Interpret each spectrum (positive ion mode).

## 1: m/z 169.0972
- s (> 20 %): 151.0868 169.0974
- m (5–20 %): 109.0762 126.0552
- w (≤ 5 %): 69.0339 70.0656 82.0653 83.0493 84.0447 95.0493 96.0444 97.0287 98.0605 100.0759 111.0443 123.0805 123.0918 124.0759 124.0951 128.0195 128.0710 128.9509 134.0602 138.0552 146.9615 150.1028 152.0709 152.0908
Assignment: Ion formula C8H13N2O2+; adduct and structure open. Observed at 24 s.
Annotated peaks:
- m/z 169.0974 C8H13N2O2+ precursor
- m/z 152.0709 C8H10NO2+ (loss of NH3)
- m/z 151.0868 C8H11N2O+ (loss of H2O)
- m/z 138.0552 C7H8NO2+ (loss of CH5N)
- m/z 126.0552 C6H8NO2+ (loss of C2H5N)
- m/z 123.0918 C7H11N2+ (loss of CH2O2)
- m/z 109.0762 C6H9N2+ (loss of C2H4O2)
- m/z 100.0759 C5H10NO+ (loss of C3H3NO)
- m/z 97.0287 C5H5O2+ (loss of C3H8N2)
- m/z 96.0444 C5H6NO+ (loss of C3H7NO)
- m/z 82.0653 C5H8N+ (loss of C3H5NO2)
- m/z 69.0339 C4H5O+

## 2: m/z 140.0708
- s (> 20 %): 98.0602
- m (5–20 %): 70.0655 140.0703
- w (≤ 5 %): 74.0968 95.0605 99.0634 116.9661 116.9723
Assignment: Ion formula C7H10NO2+; adduct and structure open. Observed at 31 s.
Chance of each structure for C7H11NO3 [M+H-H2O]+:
- 2-oxo-1-pyrrolidinepropionate, O=C(O)CCN1CCCC1=O, p=0.44
- not listed, p=0.56
Annotated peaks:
- m/z 140.0703 C7H10NO2+ precursor
- m/z 98.0602 C5H8NO+ (loss of C2H2O)
- m/z 70.0655 C4H8N+ (loss of C3H2O2)

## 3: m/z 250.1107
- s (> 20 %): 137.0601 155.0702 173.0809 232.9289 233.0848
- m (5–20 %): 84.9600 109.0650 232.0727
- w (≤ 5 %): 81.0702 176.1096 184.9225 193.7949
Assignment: C10H20NO4S+; most likely C10H16O4S as [M+NH4]+. No structure assigned. Observed at 62 s.
Annotated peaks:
- m/z 233.0848 C10H17O4S+ (loss of NH3)
- m/z 173.0809 C8H13O4+ (loss of C2H7NS)
- m/z 155.0702 C8H11O3+ (loss of C2H9NOS)
- m/z 137.0601 C8H9O2+
- m/z 109.0650 C7H9O+
- m/z 81.0702 C6H9+

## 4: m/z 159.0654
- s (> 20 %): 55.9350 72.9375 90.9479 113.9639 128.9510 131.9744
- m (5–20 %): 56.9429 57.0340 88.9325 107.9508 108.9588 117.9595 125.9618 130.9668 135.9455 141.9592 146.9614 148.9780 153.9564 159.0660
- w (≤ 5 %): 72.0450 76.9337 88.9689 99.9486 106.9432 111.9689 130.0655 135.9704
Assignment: Unassigned. Observed at 70 s.

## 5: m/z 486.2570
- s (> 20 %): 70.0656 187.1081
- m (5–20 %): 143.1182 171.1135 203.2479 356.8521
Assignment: C21H36N5O8+; most likely C21H35N5O8 as [M+H]+. No structure assigned. Observed at 82 s.
Annotated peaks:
- m/z 187.1081 C8H15N2O3+
- m/z 171.1135 C8H15N2O2+
- m/z 143.1182 C7H15N2O+
- m/z 70.0656 C4H8N+

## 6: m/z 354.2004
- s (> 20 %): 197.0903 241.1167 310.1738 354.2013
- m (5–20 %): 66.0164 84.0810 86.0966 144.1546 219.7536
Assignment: C15H29N3NaO5+; most likely C15H29N3O5 as [M+Na]+. No structure assigned. Observed at 126 s.
Annotated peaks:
- m/z 354.2013 C15H29N3NaO5+ precursor
- m/z 310.1738 C13H25N3NaO4+ (loss of C2H4O)
- m/z 241.1167 C9H18N2NaO4+
- m/z 197.0903 C7H14N2NaO3+
- m/z 86.0966 C5H12N+
- m/z 84.0810 C5H10N+

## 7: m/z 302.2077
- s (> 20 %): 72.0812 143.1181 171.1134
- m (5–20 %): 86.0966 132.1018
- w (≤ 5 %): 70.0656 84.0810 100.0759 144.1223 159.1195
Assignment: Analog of H-Leu-Ile-OH (CCC(C)C(NC(=O)C(N)CC(C)C)C(=O)O); mass difference +57.0215, +C2H3NO. Likely C14H27N3O4, observed as [M+H]+. Treat the relationship as a lead only. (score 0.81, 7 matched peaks). Observed at 126 s.
Annotated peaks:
- m/z 143.1181 C7H15N2O+
- m/z 132.1018 C6H14NO2+
- m/z 86.0966 C5H12N+
- m/z 84.0810 C5H10N+
- m/z 72.0812 C4H10N+
- m/z 70.0656 C4H8N+

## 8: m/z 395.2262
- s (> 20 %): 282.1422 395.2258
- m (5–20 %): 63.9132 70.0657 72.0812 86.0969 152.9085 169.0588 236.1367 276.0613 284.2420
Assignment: C17H32N4NaO5+; most likely C17H32N4O5 as [M+Na]+. No structure assigned. Observed at 153 s.
Annotated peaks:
- m/z 395.2258 C17H32N4NaO5+ precursor
- m/z 282.1422 C11H21N3NaO4+
- m/z 236.1367 C10H19N3NaO2+
- m/z 169.0588 C5H10N2NaO3+
- m/z 86.0969 C5H12N+
- m/z 72.0812 C4H10N+
- m/z 70.0657 C4H8N+

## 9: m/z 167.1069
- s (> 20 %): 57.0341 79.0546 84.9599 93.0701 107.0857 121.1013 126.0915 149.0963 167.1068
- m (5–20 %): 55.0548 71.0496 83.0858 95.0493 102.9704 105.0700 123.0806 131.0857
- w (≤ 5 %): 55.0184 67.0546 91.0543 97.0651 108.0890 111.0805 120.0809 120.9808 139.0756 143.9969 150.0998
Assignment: Ion formula C10H15O2+; adduct and structure open. Observed at 154 s.
Annotated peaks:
- m/z 167.1068 C10H15O2+ precursor
- m/z 149.0963 C10H13O+ (loss of H2O)
- m/z 131.0857 C10H11+ (loss of 2 H2O)
- m/z 123.0806 C8H11O+ (loss of C2H4O)
- m/z 121.1013 C9H13+ (loss of CH2O2)
- m/z 107.0857 C8H11+ (loss of C2H4O2)
- m/z 105.0700 C8H9+ (loss of C2H6O2)
- m/z 95.0493 C6H7O+ (loss of C4H8O)
- m/z 93.0701 C7H9+ (loss of C3H6O2)
- m/z 83.0858 C6H11+ (loss of C4H4O2)
- m/z 79.0546 C6H7+ (loss of C4H8O2)
- m/z 71.0496 C4H7O+ (loss of C6H8O)
- m/z 57.0341 C3H5O+
- m/z 55.0548 C4H7+

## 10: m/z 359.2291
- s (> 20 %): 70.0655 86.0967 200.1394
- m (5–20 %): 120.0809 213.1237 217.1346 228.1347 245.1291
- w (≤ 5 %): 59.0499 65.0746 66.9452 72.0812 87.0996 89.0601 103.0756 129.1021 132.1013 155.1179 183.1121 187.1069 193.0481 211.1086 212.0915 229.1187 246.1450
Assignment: C16H31N4O5+; most likely C16H30N4O5 as [M+H]+. No structure assigned. Observed at 159 s.
Annotated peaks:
- m/z 246.1450 C10H20N3O4+
- m/z 245.1291 C14H17N2O2+
- m/z 228.1347 C10H18N3O3+
- m/z 217.1346 C13H17N2O+
- m/z 213.1237 C10H17N2O3+
- m/z 212.0915 C10H14NO4+
- m/z 211.1086 C10H15N2O3+
- m/z 200.1394 C9H18N3O2+
- m/z 183.1121 C9H15N2O2+
- m/z 120.0809 C8H10N+
- m/z 103.0756 C5H11O2+
- m/z 86.0967 C5H12N+
- m/z 70.0655 C4H8N+
- m/z 59.0499 C3H7O+

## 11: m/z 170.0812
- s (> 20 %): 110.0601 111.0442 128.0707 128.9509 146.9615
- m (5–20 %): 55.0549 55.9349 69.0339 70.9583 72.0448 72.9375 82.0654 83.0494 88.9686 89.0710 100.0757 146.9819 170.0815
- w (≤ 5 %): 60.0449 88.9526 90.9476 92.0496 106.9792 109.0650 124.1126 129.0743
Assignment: Ion formula C8H12NO3+; adduct and structure open. Observed at 162 s.
Annotated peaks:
- m/z 170.0815 C8H12NO3+ precursor
- m/z 128.0707 C6H10NO2+ (loss of C2H2O)
- m/z 111.0442 C6H7O2+ (loss of C2H5NO)
- m/z 110.0601 C6H8NO+ (loss of C2H4O2)
- m/z 100.0757 C5H10NO+ (loss of C3H2O2)
- m/z 83.0494 C5H7O+ (loss of C3H5NO2)
- m/z 82.0654 C5H8N+ (loss of C3H4O3)
- m/z 72.0448 C3H6NO+ (loss of C5H6O2)
- m/z 69.0339 C4H5O+
- m/z 55.0549 C4H7+

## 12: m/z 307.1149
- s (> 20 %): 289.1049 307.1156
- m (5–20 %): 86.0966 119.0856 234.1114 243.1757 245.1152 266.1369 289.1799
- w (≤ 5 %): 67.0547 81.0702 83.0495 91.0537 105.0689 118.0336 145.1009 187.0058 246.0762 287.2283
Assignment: Ion formula C14H20NaO6+; adduct and structure open. Observed at 163 s.
Annotated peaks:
- m/z 307.1156 C14H20NaO6+ precursor
- m/z 289.1049 C14H18NaO5+ (loss of H2O)
- m/z 245.1152 C13H18NaO3+ (loss of CH2O3)
- m/z 145.1009 C11H13+
- m/z 119.0856 C9H11+
- m/z 91.0537 C7H7+
- m/z 83.0495 C5H7O+
- m/z 81.0702 C6H9+
- m/z 67.0547 C5H7+

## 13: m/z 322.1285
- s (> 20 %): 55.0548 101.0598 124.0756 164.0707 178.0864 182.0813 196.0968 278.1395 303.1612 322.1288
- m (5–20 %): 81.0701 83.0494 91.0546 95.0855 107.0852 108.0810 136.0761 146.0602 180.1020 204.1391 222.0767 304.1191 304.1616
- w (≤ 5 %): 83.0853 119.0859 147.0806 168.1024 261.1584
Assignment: Ion formula C16H20NO6+; adduct and structure open. Observed at 170 s.
Annotated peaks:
- m/z 322.1288 C16H20NO6+ precursor
- m/z 304.1191 C16H18NO5+ (loss of H2O)
- m/z 278.1395 C15H20NO4+ (loss of CO2)
- m/z 222.0767 C11H12NO4+
- m/z 204.1391 C13H18NO+
- m/z 196.0968 C10H14NO3+
- m/z 182.0813 C9H12NO3+
- m/z 180.1020 C10H14NO2+
- m/z 178.0864 C10H12NO2+
- m/z 168.1024 C9H14NO2+
- m/z 164.0707 C9H10NO2+
- m/z 147.0806 C10H11O+
- m/z 146.0602 C9H8NO+
- m/z 136.0761 C8H10NO+
- m/z 124.0756 C7H10NO+
- m/z 119.0859 C9H11+
- m/z 108.0810 C7H10N+
- m/z 107.0852 C8H11+
- m/z 101.0598 C5H9O2+
- m/z 95.0855 C7H11+
- m/z 91.0546 C7H7+
- m/z 83.0853 C6H11+
- m/z 83.0494 C5H7O+
- m/z 81.0701 C6H9+
- m/z 55.0548 C4H7+

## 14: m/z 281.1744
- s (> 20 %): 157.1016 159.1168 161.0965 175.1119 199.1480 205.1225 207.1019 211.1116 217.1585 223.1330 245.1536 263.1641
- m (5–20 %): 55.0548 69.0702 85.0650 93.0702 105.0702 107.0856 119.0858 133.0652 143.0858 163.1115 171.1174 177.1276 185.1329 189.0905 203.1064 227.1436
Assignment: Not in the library, but it fragments like 14-Hydroxy-Parthenolide (C=C1C(=O)OC2C1CCC(CO)=CCCC1(C)OC21) offset by +16.0313 = +CH4. Formula C16H24O4, [M+H]+. The link is tentative. Observed at 171 s.
Annotated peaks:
- m/z 263.1641 C16H23O3+ (loss of H2O)
- m/z 245.1536 C16H21O2+ (loss of 2 H2O)
- m/z 227.1436 C16H19O+ (loss of 3 H2O)
- m/z 223.1330 C13H19O3+ (loss of C3H6O)
- m/z 217.1585 C15H21O+ (loss of CH2O2 + H2O)
- m/z 211.1116 C15H15O+ (loss of CH10O3)
- m/z 207.1019 C12H15O3+ (loss of C4H10O)
- m/z 205.1225 C13H17O2+ (loss of C3H8O2)
- m/z 203.1064 C13H15O2+ (loss of C3H10O2)
- m/z 199.1480 C15H19+ (loss of CH6O4)
- m/z 185.1329 C14H17+ (loss of C2H8O4)
- m/z 177.1276 C12H17O+
- m/z 175.1119 C12H15O+
- m/z 171.1174 C13H15+
- m/z 163.1115 C11H15O+
- m/z 161.0965 C11H13O+
- m/z 159.1168 C12H15+
- m/z 143.0858 C11H11+
- m/z 119.0858 C9H11+
- m/z 107.0856 C8H11+
- m/z 105.0702 C8H9+
- m/z 93.0702 C7H9+

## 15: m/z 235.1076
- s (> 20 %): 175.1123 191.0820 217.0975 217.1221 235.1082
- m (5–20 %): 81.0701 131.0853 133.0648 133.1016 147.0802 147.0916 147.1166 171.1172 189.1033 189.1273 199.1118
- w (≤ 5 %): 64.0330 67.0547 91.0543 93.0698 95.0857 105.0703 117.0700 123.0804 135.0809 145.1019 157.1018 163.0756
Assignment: C12H15N2O3+; most likely C12H14N2O3 as [M+H]+. No structure assigned. Observed at 174 s.
Chance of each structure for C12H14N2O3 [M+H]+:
- 4-(2-hydroxyethyl)-6,7-dimethyl-1H-quinoxaline-2,3-dione, Cc1cc2[nH]c(=O)c(=O)n(CCO)c2cc1C, p=0.29
- not listed, p=0.71
Annotated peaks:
- m/z 235.1082 C12H15N2O3+ precursor
- m/z 217.0975 C12H13N2O2+ (loss of H2O)
- m/z 191.0820 C10H11N2O2+ (loss of C2H4O)
- m/z 189.1033 C11H13N2O+ (loss of CH2O2)
- m/z 163.0756 C10H11O2+ (loss of C2H4N2O)
- m/z 147.1166 C11H15+ (loss of CN2O3)
- m/z 147.0916 C9H11N2+ (loss of C3H4O3)
- m/z 147.0802 C10H11O+ (loss of C2H4N2O2)
- m/z 145.1019 C11H13+ (loss of CH2N2O3)
- m/z 135.0809 C9H11O+
- m/z 133.1016 C10H13+
- m/z 133.0648 C9H9O+
- m/z 131.0853 C10H11+
- m/z 123.0804 C8H11O+
- m/z 117.0700 C9H9+
- m/z 105.0703 C8H9+
- m/z 95.0857 C7H11+
- m/z 93.0698 C7H9+
- m/z 91.0543 C7H7+
- m/z 81.0701 C6H9+
- m/z 67.0547 C5H7+

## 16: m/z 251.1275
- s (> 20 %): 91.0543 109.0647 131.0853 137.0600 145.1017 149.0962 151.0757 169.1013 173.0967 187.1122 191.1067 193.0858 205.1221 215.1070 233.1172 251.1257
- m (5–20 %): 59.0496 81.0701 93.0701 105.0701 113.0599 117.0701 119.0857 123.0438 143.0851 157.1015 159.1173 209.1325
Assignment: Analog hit: parthenolide | C=C1C(=O)OC2C1CCC(C)=CCCC1(C)OC21 | [M+H]+ | delta +1.9793 | +O -CH2. Ion C14H19O4+, neutral C14H18O4. The link is tentative. Observed at 175 s.
Annotated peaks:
- m/z 251.1257 C14H19O4+ precursor
- m/z 233.1172 C14H17O3+ (loss of H2O)
- m/z 215.1070 C14H15O2+ (loss of 2 H2O)
- m/z 205.1221 C13H17O2+ (loss of CH2O2)
- m/z 193.0858 C11H13O3+ (loss of C3H6O)
- m/z 191.1067 C12H15O2+ (loss of C2H4O2)
- m/z 187.1122 C13H15O+ (loss of CH2O2 + H2O)
- m/z 173.0967 C12H13O+ (loss of C2H6O3)
- m/z 159.1173 C12H15+ (loss of C2H4O4)
- m/z 157.1015 C12H13+ (loss of C2H6O4)
- m/z 151.0757 C9H11O2+
- m/z 149.0962 C10H13O+
- m/z 145.1017 C11H13+
- m/z 143.0851 C11H11+
- m/z 137.0600 C8H9O2+
- m/z 131.0853 C10H11+
- m/z 123.0438 C7H7O2+
- m/z 119.0857 C9H11+
- m/z 117.0701 C9H9+
- m/z 109.0647 C7H9O+
- m/z 105.0701 C8H9+
- m/z 93.0701 C7H9+
- m/z 91.0543 C7H7+
- m/z 81.0701 C6H9+

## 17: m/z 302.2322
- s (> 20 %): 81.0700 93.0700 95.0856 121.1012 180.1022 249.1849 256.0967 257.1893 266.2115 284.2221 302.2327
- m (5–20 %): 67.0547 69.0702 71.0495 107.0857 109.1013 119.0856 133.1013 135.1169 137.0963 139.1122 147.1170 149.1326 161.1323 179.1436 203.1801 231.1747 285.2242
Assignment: Tentative composition C16H32NO4+. Observed at 187 s.
Annotated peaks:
- m/z 302.2327 C16H32NO4+ precursor
- m/z 284.2221 C16H30NO3+ (loss of H2O)
- m/z 266.2115 C16H28NO2+ (loss of 2 H2O)
- m/z 249.1849 C16H25O2+ (loss of 2 H2O + NH3)
- m/z 231.1747 C16H23O+ (loss of H9NO3)
- m/z 203.1801 C15H23+ (loss of CH9NO4)
- m/z 161.1323 C12H17+
- m/z 149.1326 C11H17+
- m/z 147.1170 C11H15+
- m/z 139.1122 C9H15O+
- m/z 137.0963 C9H13O+
- m/z 135.1169 C10H15+
- m/z 133.1013 C10H13+
- m/z 121.1012 C9H13+
- m/z 119.0856 C9H11+
- m/z 109.1013 C8H13+
- m/z 107.0857 C8H11+
- m/z 95.0856 C7H11+
- m/z 93.0700 C7H9+
- m/z 81.0700 C6H9+
- m/z 71.0495 C4H7O+
- m/z 69.0702 C5H9+
- m/z 67.0547 C5H7+

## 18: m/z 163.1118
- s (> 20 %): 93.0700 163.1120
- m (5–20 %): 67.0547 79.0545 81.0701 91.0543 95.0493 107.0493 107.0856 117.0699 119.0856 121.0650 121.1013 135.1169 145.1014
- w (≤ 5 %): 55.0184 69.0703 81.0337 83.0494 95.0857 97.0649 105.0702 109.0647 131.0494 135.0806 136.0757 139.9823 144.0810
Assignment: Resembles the [M+H-2H2O]+ spectrum of Dihydrojasmonic Acid (CCCCCC1C(=O)CCC1CC(=O)O, m/z 177.1274); the precursor differs by -CH2. Ion formula C11H15O+. The formula is firmer than the structure. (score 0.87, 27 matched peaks). Observed at 210 s.
Annotated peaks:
- m/z 163.1120 C11H15O+ precursor
- m/z 145.1014 C11H13+ (loss of H2O)
- m/z 135.1169 C10H15+ (loss of CO)
- m/z 135.0806 C9H11O+ (loss of C2H4)
- m/z 121.1013 C9H13+ (loss of C2H2O)
- m/z 121.0650 C8H9O+ (loss of C3H6)
- m/z 119.0856 C9H11+ (loss of C2H4O)
- m/z 117.0699 C9H9+ (loss of C2H6O)
- m/z 109.0647 C7H9O+ (loss of C4H6)
- m/z 107.0856 C8H11+ (loss of C3H4O)
- m/z 107.0493 C7H7O+ (loss of C4H8)
- m/z 105.0702 C8H9+ (loss of C3H6O)
- m/z 97.0649 C6H9O+ (loss of C5H6)
- m/z 95.0857 C7H11+ (loss of C4H4O)
- m/z 95.0493 C6H7O+ (loss of C5H8)
- m/z 93.0700 C7H9+ (loss of C4H6O)
- m/z 91.0543 C7H7+ (loss of C4H8O)
- m/z 83.0494 C5H7O+ (loss of C6H8)
- m/z 81.0701 C6H9+ (loss of C5H6O)
- m/z 81.0337 C5H5O+ (loss of C6H10)
- m/z 79.0545 C6H7+ (loss of C5H8O)
- m/z 69.0703 C5H9+ (loss of C6H6O)
- m/z 67.0547 C5H7+ (loss of C6H8O)
- m/z 55.0184 C3H3O+

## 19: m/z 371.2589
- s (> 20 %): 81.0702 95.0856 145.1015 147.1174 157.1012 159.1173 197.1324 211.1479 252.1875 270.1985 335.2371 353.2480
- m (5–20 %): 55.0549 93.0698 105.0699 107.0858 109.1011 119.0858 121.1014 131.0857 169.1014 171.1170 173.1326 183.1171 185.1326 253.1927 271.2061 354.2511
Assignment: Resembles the [M+H-H2O]+ spectrum of Deoxycholic acid (CC(CCC(=O)O)C1CCC2C3CCC4CC(O)CCC4(C)C3CC(O)C12C, m/z 375.2894); the precursor differs by -H4. Ion formula C24H35O3+. The formula is firmer than the structure. Observed at 214 s.
Annotated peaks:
- m/z 353.2480 C24H33O2+ (loss of H2O)
- m/z 335.2371 C24H31O+ (loss of 2 H2O)
- m/z 211.1479 C16H19+
- m/z 197.1324 C15H17+
- m/z 185.1326 C14H17+
- m/z 183.1171 C14H15+
- m/z 173.1326 C13H17+
- m/z 171.1170 C13H15+
- m/z 169.1014 C13H13+
- m/z 159.1173 C12H15+
- m/z 157.1012 C12H13+
- m/z 147.1174 C11H15+
- m/z 145.1015 C11H13+
- m/z 131.0857 C10H11+
- m/z 121.1014 C9H13+
- m/z 119.0858 C9H11+
- m/z 109.1011 C8H13+
- m/z 107.0858 C8H11+
- m/z 105.0699 C8H9+
- m/z 95.0856 C7H11+
- m/z 93.0698 C7H9+
- m/z 81.0702 C6H9+
- m/z 55.0549 C4H7+

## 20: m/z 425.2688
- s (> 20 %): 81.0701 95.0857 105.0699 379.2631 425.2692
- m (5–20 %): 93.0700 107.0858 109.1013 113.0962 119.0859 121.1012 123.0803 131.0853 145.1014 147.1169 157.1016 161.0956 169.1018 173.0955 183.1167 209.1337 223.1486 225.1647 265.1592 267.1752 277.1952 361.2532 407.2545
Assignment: Ion formula C27H37O4+; adduct and structure open. Observed at 223 s.
Annotated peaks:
- m/z 425.2692 C27H37O4+ precursor
- m/z 379.2631 C26H35O2+ (loss of CH2O2)
- m/z 361.2532 C26H33O+ (loss of CH2O2 + H2O)
- m/z 277.1952 C21H25+
- m/z 267.1752 C19H23O+
- m/z 265.1592 C19H21O+
- m/z 225.1647 C17H21+
- m/z 223.1486 C17H19+
- m/z 209.1337 C16H17+
- m/z 183.1167 C14H15+
- m/z 173.0955 C12H13O+
- m/z 169.1018 C13H13+
- m/z 161.0956 C11H13O+
- m/z 157.1016 C12H13+
- m/z 147.1169 C11H15+
- m/z 145.1014 C11H13+
- m/z 131.0853 C10H11+
- m/z 123.0803 C8H11O+
- m/z 121.1012 C9H13+
- m/z 119.0859 C9H11+
- m/z 113.0962 C7H13O+
- m/z 109.1013 C8H13+
- m/z 107.0858 C8H11+
- m/z 105.0699 C8H9+
- m/z 95.0857 C7H11+
- m/z 93.0700 C7H9+
- m/z 81.0701 C6H9+

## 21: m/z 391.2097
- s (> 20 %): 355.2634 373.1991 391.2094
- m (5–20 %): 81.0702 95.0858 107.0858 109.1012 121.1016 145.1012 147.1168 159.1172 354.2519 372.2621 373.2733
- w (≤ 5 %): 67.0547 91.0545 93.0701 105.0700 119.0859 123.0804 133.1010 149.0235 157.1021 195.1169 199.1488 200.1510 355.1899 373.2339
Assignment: C20H32NaO6+; most likely C20H32O6 as [M+Na]+. No structure assigned. Observed at 243 s.
Annotated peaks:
- m/z 391.2094 C20H32NaO6+ precursor
- m/z 373.1991 C20H30NaO5+ (loss of H2O)
- m/z 199.1488 C15H19+
- m/z 195.1169 C15H15+
- m/z 159.1172 C12H15+
- m/z 157.1021 C12H13+
- m/z 149.0235 C8H5O3+
- m/z 147.1168 C11H15+
- m/z 145.1012 C11H13+
- m/z 133.1010 C10H13+
- m/z 123.0804 C8H11O+
- m/z 121.1016 C9H13+
- m/z 119.0859 C9H11+
- m/z 109.1012 C8H13+
- m/z 107.0858 C8H11+
- m/z 105.0700 C8H9+
- m/z 95.0858 C7H11+
- m/z 93.0701 C7H9+
- m/z 91.0545 C7H7+
- m/z 81.0702 C6H9+
- m/z 67.0547 C5H7+

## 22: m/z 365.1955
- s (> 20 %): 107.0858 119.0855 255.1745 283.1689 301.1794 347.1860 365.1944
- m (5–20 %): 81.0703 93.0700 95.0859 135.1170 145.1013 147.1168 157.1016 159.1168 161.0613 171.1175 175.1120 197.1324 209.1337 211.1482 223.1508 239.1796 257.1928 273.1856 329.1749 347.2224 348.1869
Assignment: C20H29O6+; most likely C20H28O6 as [M+H]+. No structure assigned. Observed at 260 s.
Chance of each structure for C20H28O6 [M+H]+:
- C=C1CC23CC1(O)CCC2C1(C)CC(O)CC(C)(C(=O)O)C1C3C(=O)O, p=0.06
- Gibberellin A100, C=C1C(O)C23CC1(O)CCC2C1(C)CCCC(C)(C(=O)O)C1C3C(=O)O, p=0.04
- not listed, p=0.90
Annotated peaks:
- m/z 365.1944 C20H29O6+ precursor
- m/z 347.1860 C20H27O5+ (loss of H2O)
- m/z 329.1749 C20H25O4+ (loss of 2 H2O)
- m/z 301.1794 C19H25O3+ (loss of CH2O2 + H2O)
- m/z 283.1689 C19H23O2+ (loss of CH6O4)
- m/z 273.1856 C18H25O2+ (loss of C2H4O4)
- m/z 255.1745 C18H23O+
- m/z 239.1796 C18H23+
- m/z 211.1482 C16H19+
- m/z 197.1324 C15H17+
- m/z 175.1120 C12H15O+
- m/z 171.1175 C13H15+
- m/z 159.1168 C12H15+
- m/z 157.1016 C12H13+
- m/z 147.1168 C11H15+
- m/z 145.1013 C11H13+
- m/z 135.1170 C10H15+
- m/z 119.0855 C9H11+
- m/z 107.0858 C8H11+
- m/z 95.0859 C7H11+
- m/z 93.0700 C7H9+
- m/z 81.0703 C6H9+

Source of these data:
Sample origin: Rattus norvegicus
Mass spectrometer: Q Exactive
Preparation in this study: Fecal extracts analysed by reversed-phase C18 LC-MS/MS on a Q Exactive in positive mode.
Run details: treatment: prebiotic diet; setting: normal light-dark cycle; material: feces
Study: ONR Primary - Rat - fecal
Tags: ONR, Stool, metabolomics, sleep, GNPS
